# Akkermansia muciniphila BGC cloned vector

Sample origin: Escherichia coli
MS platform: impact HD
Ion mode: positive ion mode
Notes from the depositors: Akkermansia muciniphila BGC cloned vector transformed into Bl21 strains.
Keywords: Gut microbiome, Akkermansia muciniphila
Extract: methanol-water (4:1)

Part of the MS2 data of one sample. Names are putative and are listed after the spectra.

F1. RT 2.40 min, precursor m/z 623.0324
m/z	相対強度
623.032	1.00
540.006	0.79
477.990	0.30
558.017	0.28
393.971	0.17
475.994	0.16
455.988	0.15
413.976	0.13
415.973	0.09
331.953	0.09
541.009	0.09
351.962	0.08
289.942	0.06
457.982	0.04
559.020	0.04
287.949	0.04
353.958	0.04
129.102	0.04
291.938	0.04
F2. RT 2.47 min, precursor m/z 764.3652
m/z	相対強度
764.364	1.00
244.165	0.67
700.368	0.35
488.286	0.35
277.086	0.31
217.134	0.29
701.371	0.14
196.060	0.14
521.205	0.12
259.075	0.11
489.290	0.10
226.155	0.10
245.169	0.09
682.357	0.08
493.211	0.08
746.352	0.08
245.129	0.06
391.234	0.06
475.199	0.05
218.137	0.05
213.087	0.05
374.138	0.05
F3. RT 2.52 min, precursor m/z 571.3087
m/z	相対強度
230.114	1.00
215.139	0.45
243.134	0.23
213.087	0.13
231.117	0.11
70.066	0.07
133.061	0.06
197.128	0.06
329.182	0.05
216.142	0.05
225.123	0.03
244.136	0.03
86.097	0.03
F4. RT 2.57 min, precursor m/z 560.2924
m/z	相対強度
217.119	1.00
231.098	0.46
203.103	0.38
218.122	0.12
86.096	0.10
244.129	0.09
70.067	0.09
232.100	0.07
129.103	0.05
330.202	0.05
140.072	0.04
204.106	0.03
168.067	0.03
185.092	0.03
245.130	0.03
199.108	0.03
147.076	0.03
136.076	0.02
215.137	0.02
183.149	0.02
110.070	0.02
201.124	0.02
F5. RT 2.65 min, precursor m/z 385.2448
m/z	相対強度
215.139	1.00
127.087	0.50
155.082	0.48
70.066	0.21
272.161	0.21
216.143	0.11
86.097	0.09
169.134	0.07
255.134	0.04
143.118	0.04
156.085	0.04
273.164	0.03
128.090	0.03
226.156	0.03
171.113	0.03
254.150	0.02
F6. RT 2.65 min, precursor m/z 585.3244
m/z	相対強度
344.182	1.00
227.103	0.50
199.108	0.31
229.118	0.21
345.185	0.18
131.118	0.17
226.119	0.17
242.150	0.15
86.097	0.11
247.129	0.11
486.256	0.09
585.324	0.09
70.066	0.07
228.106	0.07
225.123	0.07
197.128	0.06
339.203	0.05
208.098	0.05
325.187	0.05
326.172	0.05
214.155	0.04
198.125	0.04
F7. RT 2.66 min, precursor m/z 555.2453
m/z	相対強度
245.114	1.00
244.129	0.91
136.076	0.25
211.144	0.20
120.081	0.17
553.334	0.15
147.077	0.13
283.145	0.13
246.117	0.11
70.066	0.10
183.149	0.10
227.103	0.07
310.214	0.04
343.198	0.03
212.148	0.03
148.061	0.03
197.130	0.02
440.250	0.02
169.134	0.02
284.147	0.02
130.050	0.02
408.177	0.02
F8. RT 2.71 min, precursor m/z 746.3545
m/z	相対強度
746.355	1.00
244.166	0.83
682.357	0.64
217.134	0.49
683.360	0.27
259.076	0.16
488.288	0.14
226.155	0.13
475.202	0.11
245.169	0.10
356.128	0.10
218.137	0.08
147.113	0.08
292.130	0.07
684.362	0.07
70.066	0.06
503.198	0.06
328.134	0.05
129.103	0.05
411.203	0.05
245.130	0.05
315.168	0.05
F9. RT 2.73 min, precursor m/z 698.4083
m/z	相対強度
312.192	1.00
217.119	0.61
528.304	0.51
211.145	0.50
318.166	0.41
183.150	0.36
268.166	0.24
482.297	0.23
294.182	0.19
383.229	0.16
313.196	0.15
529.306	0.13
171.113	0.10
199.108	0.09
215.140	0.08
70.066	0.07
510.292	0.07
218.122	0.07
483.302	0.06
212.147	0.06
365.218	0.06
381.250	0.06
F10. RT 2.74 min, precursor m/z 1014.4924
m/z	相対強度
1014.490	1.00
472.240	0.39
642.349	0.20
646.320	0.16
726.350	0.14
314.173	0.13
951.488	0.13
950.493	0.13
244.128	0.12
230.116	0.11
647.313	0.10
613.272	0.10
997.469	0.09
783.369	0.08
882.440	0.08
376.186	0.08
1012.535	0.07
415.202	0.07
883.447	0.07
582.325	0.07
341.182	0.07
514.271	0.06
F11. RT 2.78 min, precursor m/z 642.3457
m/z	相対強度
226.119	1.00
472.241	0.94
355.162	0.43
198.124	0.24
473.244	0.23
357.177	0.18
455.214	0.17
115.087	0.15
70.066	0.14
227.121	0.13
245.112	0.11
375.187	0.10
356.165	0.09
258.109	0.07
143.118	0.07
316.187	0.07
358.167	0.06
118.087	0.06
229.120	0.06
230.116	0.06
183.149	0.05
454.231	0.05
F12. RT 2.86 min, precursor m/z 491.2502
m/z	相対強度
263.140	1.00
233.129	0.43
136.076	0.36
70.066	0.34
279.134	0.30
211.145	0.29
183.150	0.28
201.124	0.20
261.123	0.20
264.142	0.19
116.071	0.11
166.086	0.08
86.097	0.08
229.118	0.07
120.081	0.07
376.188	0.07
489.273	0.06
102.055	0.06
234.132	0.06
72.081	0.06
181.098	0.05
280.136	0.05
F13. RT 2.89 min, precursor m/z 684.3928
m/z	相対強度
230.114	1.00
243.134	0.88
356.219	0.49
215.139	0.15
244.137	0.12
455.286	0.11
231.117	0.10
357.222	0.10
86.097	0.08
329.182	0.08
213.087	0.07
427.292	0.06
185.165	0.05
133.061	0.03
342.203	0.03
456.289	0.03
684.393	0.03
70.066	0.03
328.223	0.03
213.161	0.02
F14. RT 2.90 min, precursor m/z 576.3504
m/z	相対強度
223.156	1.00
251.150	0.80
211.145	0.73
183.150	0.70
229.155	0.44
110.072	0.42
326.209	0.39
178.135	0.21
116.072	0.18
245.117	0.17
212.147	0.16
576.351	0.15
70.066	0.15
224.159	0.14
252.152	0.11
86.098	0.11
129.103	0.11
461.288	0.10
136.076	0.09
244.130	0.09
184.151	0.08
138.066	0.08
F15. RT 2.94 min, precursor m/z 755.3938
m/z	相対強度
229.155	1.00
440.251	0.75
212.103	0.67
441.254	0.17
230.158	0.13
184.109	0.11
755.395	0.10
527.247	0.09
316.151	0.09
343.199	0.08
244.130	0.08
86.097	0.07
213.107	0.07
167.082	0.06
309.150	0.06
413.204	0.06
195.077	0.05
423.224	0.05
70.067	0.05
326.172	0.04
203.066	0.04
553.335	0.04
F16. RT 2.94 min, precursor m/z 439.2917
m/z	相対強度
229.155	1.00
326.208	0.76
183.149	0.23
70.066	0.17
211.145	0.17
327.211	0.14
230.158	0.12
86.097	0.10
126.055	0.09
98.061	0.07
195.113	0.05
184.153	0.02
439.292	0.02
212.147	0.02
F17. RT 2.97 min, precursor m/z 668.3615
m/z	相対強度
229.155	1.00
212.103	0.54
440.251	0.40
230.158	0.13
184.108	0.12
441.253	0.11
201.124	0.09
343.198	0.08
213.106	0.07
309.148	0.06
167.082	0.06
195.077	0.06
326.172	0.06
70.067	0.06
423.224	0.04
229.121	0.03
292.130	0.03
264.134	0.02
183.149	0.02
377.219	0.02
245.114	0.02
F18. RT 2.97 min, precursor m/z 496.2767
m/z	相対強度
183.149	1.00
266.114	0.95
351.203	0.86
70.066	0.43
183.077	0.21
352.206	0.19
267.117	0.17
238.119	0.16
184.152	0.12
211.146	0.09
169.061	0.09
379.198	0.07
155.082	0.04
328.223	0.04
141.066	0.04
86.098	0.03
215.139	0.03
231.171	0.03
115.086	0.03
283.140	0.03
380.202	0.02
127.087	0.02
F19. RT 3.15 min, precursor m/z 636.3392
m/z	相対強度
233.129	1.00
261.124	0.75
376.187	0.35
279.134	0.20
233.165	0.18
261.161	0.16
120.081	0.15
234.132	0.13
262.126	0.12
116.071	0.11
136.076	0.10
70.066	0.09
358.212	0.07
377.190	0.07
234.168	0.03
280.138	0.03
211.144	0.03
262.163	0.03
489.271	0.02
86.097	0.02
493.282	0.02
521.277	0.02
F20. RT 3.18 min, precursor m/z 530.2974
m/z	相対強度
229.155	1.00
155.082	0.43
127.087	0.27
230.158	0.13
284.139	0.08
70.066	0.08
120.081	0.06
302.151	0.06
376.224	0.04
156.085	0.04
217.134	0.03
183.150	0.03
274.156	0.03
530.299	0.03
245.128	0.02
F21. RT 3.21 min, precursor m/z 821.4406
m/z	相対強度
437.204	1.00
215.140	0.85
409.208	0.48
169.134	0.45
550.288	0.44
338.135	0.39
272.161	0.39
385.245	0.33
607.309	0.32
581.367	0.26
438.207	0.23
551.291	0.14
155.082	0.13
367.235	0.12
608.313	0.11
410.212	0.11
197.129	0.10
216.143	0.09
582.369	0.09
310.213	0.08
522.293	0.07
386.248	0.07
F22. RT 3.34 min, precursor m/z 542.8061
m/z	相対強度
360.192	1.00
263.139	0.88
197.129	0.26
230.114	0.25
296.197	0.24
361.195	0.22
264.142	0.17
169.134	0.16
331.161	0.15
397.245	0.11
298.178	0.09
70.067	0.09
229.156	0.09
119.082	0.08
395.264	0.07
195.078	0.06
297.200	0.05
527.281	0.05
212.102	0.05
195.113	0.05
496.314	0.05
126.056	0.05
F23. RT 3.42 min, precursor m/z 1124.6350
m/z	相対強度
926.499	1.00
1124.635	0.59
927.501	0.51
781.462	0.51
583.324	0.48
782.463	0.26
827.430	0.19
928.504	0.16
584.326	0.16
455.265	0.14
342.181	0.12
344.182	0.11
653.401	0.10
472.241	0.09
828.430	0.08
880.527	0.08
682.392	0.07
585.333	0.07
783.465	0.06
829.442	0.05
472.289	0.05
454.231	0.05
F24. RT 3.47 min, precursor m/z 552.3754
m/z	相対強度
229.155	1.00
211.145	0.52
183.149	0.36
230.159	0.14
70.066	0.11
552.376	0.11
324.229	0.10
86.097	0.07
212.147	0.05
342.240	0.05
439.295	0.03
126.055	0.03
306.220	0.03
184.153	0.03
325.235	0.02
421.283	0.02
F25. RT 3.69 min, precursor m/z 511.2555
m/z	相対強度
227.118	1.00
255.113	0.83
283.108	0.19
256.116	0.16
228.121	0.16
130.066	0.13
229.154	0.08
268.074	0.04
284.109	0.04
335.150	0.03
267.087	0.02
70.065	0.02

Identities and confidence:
F1 (623.0324): Unassigned.
F2 (764.3652): C35H54N7O10S+; most likely C35H53N7O10S as [M+H]+. No structure assigned. Confidence 0.95.
Peak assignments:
196.060 = C9H10NO4+
217.134 = C13H17N2O+
226.155 = C11H20N3O2+
245.129 = C14H17N2O2+
521.205 = C19H33N6O9S+
682.357 = C34H48N7O8+ loss of CH6O2S
700.368 = C34H50N7O9+ loss of CH4OS
764.364 = C35H54N7O10S+ (precursor)
F3 (571.3087): C25H43N6O9+; most likely C25H42N6O9 as [M+H]+. No structure assigned.
Structure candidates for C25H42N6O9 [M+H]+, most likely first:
0.49 CCC(C)C(NC(=O)C(N)CCC(=O)O)C(=O)NC(C(=O)N1CCCC1C(=O)NC(CC(N)=O)C(=O)O)C(C)C
0.51 other
Peak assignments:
70.066 = C4H8N+
133.061 = C4H9N2O3+
197.128 = C10H17N2O2+
213.087 = C9H13N2O4+
215.139 = C10H19N2O3+
230.114 = C9H16N3O4+
243.134 = C11H19N2O4+
F4 (560.2924): C24H42N5O10+; most likely C24H41N5O10 as [M+H]+. No structure assigned.
Structure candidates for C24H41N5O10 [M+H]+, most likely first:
0.12 CCC(C)C(NC(=O)C(CCC(=O)O)NC(=O)C(N)C(C)O)C(=O)N1CCCC1C(=O)NC(C(=O)O)C(C)O (in silico)
0.07 CC(C)CC(NC(=O)C(CCC(=O)O)NC(=O)C(N)C(C)O)C(=O)N1CCCC1C(=O)NC(C(=O)O)C(C)O (in silico)
0.81 other
Peak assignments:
86.096 = C5H12N+
129.103 = C6H13N2O+
203.103 = C8H15N2O4+
217.119 = C9H17N2O4+
231.098 = C9H15N2O5+
F5 (385.2448): C18H33N4O5+; most likely C18H32N4O5 as [M+H]+. No structure assigned. Likely class: Polypeptides. Confidence 0.98.
Structure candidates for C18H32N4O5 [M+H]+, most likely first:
0.11 CCC(C)C(N)C(=O)NCC(=O)N1CCCC1C(=O)NC(C(=O)O)C(C)C (in silico)
0.11 CC(C)CC(N)C(=O)NCC(=O)N1CCCC1C(=O)NC(C(=O)O)C(C)C (in silico)
0.78 other
Peak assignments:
70.066 = C4H8N+
86.097 = C5H12N+
127.087 = C6H11N2O+
155.082 = C7H11N2O2+
169.134 = C9H17N2O+
215.139 = C10H19N2O3+ loss of C8H14N2O2
272.161 = C12H22N3O4+ loss of C6H11NO
F6 (585.3244): C26H45N6O9+; most likely C26H44N6O9 as [M+H]+. No structure assigned.
Peak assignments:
70.066 = C4H8N+
86.097 = C5H12N+
131.118 = C6H15N2O+
197.128 = C10H17N2O2+
198.125 = C9H16N3O2+
199.108 = C9H15N2O3+
208.098 = C11H14NO3+
214.155 = C10H20N3O2+
225.123 = C11H17N2O3+
226.119 = C10H16N3O3+
227.103 = C10H15N2O4+
229.118 = C10H17N2O4+
242.150 = C11H20N3O3+
247.129 = C10H19N2O5+
326.172 = C15H24N3O5+
344.182 = C15H26N3O6+
486.256 = C21H36N5O8+ loss of C5H9NO
585.324 = C26H45N6O9+ (precursor)
F7 (555.2453): C28H35N4O8+; most likely C28H34N4O8 as [M+H]+. No structure assigned.
Structure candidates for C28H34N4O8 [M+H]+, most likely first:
0.21 NC(Cc1ccccc1)C(=O)NC(Cc1ccc(O)cc1)C(=O)N1CCCC1C(=O)NC(CCC(=O)O)C(=O)O (in silico)
0.79 other
Peak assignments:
70.066 = C4H8N+
120.081 = C8H10N+
136.076 = C8H10NO+
147.077 = C5H11N2O3+
183.149 = C10H19N2O+
211.144 = C11H19N2O2+
227.103 = C10H15N2O4+
244.129 = C10H18N3O4+
245.114 = C10H17N2O5+
283.145 = C17H19N2O2+
310.214 = C16H28N3O3+
F8 (746.3545): C35H52N7O9S+; most likely C35H51N7O9S as [M+H]+. No structure assigned.
Structure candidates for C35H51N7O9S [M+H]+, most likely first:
0.20 CS(=O)CCC(NC(=O)C1CCC(=O)N1)C(=O)N1CCCC1C(=O)NC(Cc1ccccc1)C(=O)N1CCCC1C(=O)NC(CCCCN)C(=O)O (in silico)
0.80 other
Peak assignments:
129.103 = C6H13N2O+
147.113 = C6H15N2O2+
217.134 = C13H17N2O+
226.155 = C11H20N3O2+
244.166 = C11H22N3O3+
245.130 = C14H17N2O2+
292.130 = C14H18N3O4+
315.168 = C13H23N4O5+
503.198 = C24H31N4O6S+
682.357 = C34H48N7O8+ loss of CH4OS
746.355 = C35H52N7O9S+ (precursor)
F9 (698.4083): C32H56N7O10+; most likely C32H55N7O10 as [M+H]+. No structure assigned.
Peak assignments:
70.066 = C4H8N+
171.113 = C8H15N2O2+
183.150 = C10H19N2O+
199.108 = C9H15N2O3+
211.145 = C11H19N2O2+
215.140 = C10H19N2O3+
217.119 = C9H17N2O4+
268.166 = C13H22N3O3+
294.182 = C15H24N3O3+
312.192 = C15H26N3O4+
318.166 = C13H24N3O6+
528.304 = C24H42N5O8+ loss of C8H14N2O2
F10 (1014.4924): Unassigned.
F11 (642.3457): C28H48N7O10+; most likely C28H47N7O10 as [M+H]+. No structure assigned.
Peak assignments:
70.066 = C4H8N+
115.087 = C5H11N2O+
118.087 = C5H12NO2+
143.118 = C7H15N2O+
183.149 = C10H19N2O+
198.124 = C9H16N3O2+
226.119 = C10H16N3O3+
230.116 = C10H12N7+
245.112 = C8H15N5O4+•
258.109 = C10H16N3O5+
316.187 = C14H26N3O5+
358.167 = C20H24NO5+
454.231 = C20H32N5O7+ loss of C8H16N2O3
472.241 = C20H34N5O8+ loss of C8H14N2O2
F12 (491.2502): C24H35N4O7+; most likely C24H34N4O7 as [M+H]+. No structure assigned. Confidence 0.98.
Structure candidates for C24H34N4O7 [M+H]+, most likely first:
0.10 CC(C)C(NC(=O)C(N)CCC(=O)O)C(=O)N1CCCC1C(=O)NC(Cc1ccccc1)C(=O)O (in silico)
0.07 CCC(C)C(NC(=O)C(N)CC(=O)O)C(=O)N1CCCC1C(=O)NC(Cc1ccccc1)C(=O)O
0.83 other
Peak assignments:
70.066 = C4H8N+
72.081 = C4H10N+
86.097 = C5H12N+
102.055 = C4H8NO2+
116.071 = C5H10NO2+
120.081 = C8H10N+
136.076 = C8H10NO+
166.086 = C9H12NO2+
181.098 = C9H13N2O2+
183.150 = C10H19N2O+
201.124 = C9H17N2O3+
211.145 = C11H19N2O2+
229.118 = C10H17N2O4+
233.129 = C13H17N2O2+
261.123 = C14H17N2O3+
263.140 = C14H19N2O3+
279.134 = C14H19N2O4+
376.188 = C19H26N3O5+ loss of C5H9NO2
F13 (684.3928): C31H54N7O10+; most likely C31H53N7O10 as [M+H]+. No structure assigned. Confidence 0.94.
Peak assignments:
86.097 = C5H12N+
185.165 = C10H21N2O+
213.087 = C9H13N2O4+
215.139 = C10H19N2O3+
230.114 = C9H16N3O4+
243.134 = C11H19N2O4+
356.219 = C17H30N3O5+
684.393 = C31H54N7O10+ (precursor)
F14 (576.3504): C28H46N7O6+; most likely C28H45N7O6 as [M+H]+. No structure assigned.
Structure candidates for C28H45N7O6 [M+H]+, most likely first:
0.30 CC(C)CC(NC(=O)C1CCCN1C(=O)C(CC(C)C)NC(=O)C(N)Cc1cnc[nH]1)C(=O)N1CCCC1C(=O)O
0.04 CC(C)CC(N)C(=O)NC(Cc1cnc[nH]1)C(=O)N1CCCC1C(=O)NC(CC(C)C)C(=O)N1CCCC1C(=O)O (in silico)
0.66 other
Peak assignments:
70.066 = C4H8N+
86.098 = C5H12N+
110.072 = C5H8N3+
116.072 = C5H10NO2+
129.103 = C6H13N2O+
136.076 = C8H10NO+
138.066 = C6H8N3O+
178.135 = C10H16N3+
183.150 = C10H19N2O+
211.145 = C11H19N2O2+
223.156 = C11H19N4O+
229.155 = C11H21N2O3+
244.130 = C10H18N3O4+
245.117 = C15H17O3+
461.288 = C23H37N6O4+ loss of C5H9NO2
576.351 = C28H46N7O6+ (precursor)
F15 (755.3938): C33H55N8O12+; most likely C33H54N8O12 as [M+H]+. No structure assigned. Confidence 0.95.
Peak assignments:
86.097 = C5H12N+
167.082 = C8H11N2O2+
184.109 = C8H14N3O2+
195.077 = C9H11N2O3+
212.103 = C9H14N3O3+
229.155 = C11H21N2O3+
244.130 = C10H18N3O4+
309.150 = C20H21O3+
316.151 = C13H22N3O6+
326.172 = C15H24N3O5+
423.224 = C19H35O10+
527.247 = C22H35N6O9+
755.395 = C33H55N8O12+ (precursor)
F16 (439.2917): C22H39N4O5+; most likely C22H38N4O5 as [M+H]+. No structure assigned. Confidence 0.97.
Structure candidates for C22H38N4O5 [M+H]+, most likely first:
0.09 CC(C)CC(N)C(=O)N1CCCC1C(=O)N1CCCC1C(=O)NC(CC(C)C)C(=O)O
0.07 CCC(C)C(N)C(=O)N1CCCC1C(=O)N1CCCC1C(=O)NC(CC(C)C)C(=O)O (in silico)
0.04 CCC(C)C(NC(=O)C1CCCN1C(=O)C1CCCN1C(=O)C(N)CC(C)C)C(=O)O (in silico)
0.04 CCC(C)C(N)C(=O)N1CCCC1C(=O)N1CCCC1C(=O)NC(C(=O)O)C(C)CC (in silico)
0.76 other
Peak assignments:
70.066 = C4H8N+
86.097 = C5H12N+
98.061 = C5H8NO+
126.055 = C6H8NO2+
183.149 = C10H19N2O+
195.113 = C10H15N2O2+
211.145 = C11H19N2O2+
229.155 = C11H21N2O3+
326.208 = C16H28N3O4+ loss of C6H11NO
439.292 = C22H39N4O5+ (precursor)
F17 (668.3615): C30H50N7O10+; most likely C30H49N7O10 as [M+H]+. No structure assigned.
Peak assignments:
167.082 = C8H11N2O2+
184.108 = C8H14N3O2+
195.077 = C9H11N2O3+
201.124 = C9H17N2O3+
212.103 = C9H14N3O3+
229.155 = C11H21N2O3+
F18 (496.2767): C23H38N5O7+; most likely C23H37N5O7 as [M+H]+. No structure assigned.
Structure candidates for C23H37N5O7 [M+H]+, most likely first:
0.15 CCC(C)C(NC(=O)C1CCCN1C(=O)CNC(=O)C1CCC(=O)N1)C(=O)NC(C(=O)O)C(C)C (in silico)
0.04 CC(C)CC(NC(=O)C1CCCN1C(=O)CNC(=O)C1CCC(=O)N1)C(=O)NC(C(=O)O)C(C)C (in silico)
0.81 other
Peak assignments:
70.066 = C4H8N+
155.082 = C7H11N2O2+
169.061 = C7H9N2O3+
183.077 = C8H11N2O3+
183.149 = C10H19N2O+
211.146 = C11H19N2O2+
238.119 = C11H16N3O3+
266.114 = C12H16N3O4+
351.203 = C17H27N4O4+ loss of C6H11NO3
379.198 = C18H27N4O5+ loss of C5H11NO2
F19 (636.3392): C34H46N5O7+; most likely C34H45N5O7 as [M+H]+. No structure assigned. Confidence 1.00.
Structure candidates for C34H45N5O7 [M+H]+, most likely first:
0.07 CCC(C)C(NC(=O)C(N)Cc1ccccc1)C(=O)N1CCCC1C(=O)NC(Cc1ccc(O)cc1)C(=O)N1CCCC1C(=O)O (in silico)
0.05 CC(C)CC(NC(=O)C(N)Cc1ccccc1)C(=O)N1CCCC1C(=O)NC(Cc1ccc(O)cc1)C(=O)N1CCCC1C(=O)O (in silico)
0.88 other
Peak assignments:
70.066 = C4H8N+
116.071 = C5H10NO2+
120.081 = C8H10N+
136.076 = C8H10NO+
233.129 = C13H17N2O2+
233.165 = C14H21N2O+
261.124 = C14H17N2O3+
261.161 = C15H21N2O2+
279.134 = C14H19N2O4+
376.187 = C19H26N3O5+
F20 (530.2974): C27H40N5O6+; most likely C27H39N5O6 as [M+H]+. No structure assigned. Confidence 1.00.
Structure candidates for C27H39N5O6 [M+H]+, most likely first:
0.49 CCC(C)C(NC(=O)C1CCCN1C(=O)C(Cc1ccccc1)NC(=O)C1CCCN1C(=O)CN)C(=O)O
0.21 CC(C)CC(NC(=O)C1CCCN1C(=O)C(Cc1ccccc1)NC(=O)C1CCCN1C(=O)CN)C(=O)O
0.30 other
Peak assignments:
70.066 = C4H8N+
120.081 = C8H10N+
127.087 = C6H11N2O+
155.082 = C7H11N2O2+
229.155 = C11H21N2O3+
284.139 = C16H18N3O2+
302.151 = C16H20N3O3+
376.224 = C20H30N3O4+ loss of C7H10N2O2
530.299 = C27H40N5O6+ (precursor)
F21 (821.4406): C38H61N8O12+; most likely C38H60N8O12 as [M+H]+. No structure assigned.
Structure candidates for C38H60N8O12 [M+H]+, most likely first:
0.20 CC(C)CC(NC(=O)C(NC(=O)C1CCCN1C(=O)C(CCC(=O)O)NC(=O)C1CCC(=O)N1)C(C)C)C(=O)NCC(=O)N1CCCC1C(=O)NC(C(=O)O)C(C)C (in silico)
0.80 other
Peak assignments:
155.082 = C7H11N2O2+
169.134 = C9H17N2O+
197.129 = C10H17N2O2+
215.140 = C10H19N2O3+
272.161 = C12H22N3O4+
310.213 = C16H28N3O3+
338.135 = C15H20N3O6+
F22 (542.8061): Unknown.
F23 (1124.6350): Not annotated.
F24 (552.3754): C28H50N5O6+; most likely C28H49N5O6 as [M+H]+. No structure assigned. Confidence 0.98.
Structure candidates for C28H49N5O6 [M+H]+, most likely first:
0.33 CC(C)CC(N)C(=O)N1CCCC1C(=O)NC(CC(C)C)C(=O)N1CCCC1C(=O)NC(CC(C)C)C(=O)O
0.10 CCC(C)C(N)C(=O)N1CCCC1C(=O)NC(C(=O)N1CCCC1C(=O)NC(C(=O)O)C(C)CC)C(C)CC (in silico)
0.57 other
Peak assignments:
70.066 = C4H8N+
86.097 = C5H12N+
183.149 = C10H19N2O+
211.145 = C11H19N2O2+
229.155 = C11H21N2O3+
324.229 = C17H30N3O3+
342.240 = C17H32N3O4+
552.376 = C28H50N5O6+ (precursor)
F25 (511.2555): C27H35N4O6+; most likely C27H34N4O6 as [M+H]+. No structure assigned. Confidence 0.96.
Peak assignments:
130.066 = C9H8N+
227.118 = C14H15N2O+
255.113 = C15H15N2O2+
283.108 = C16H15N2O3+
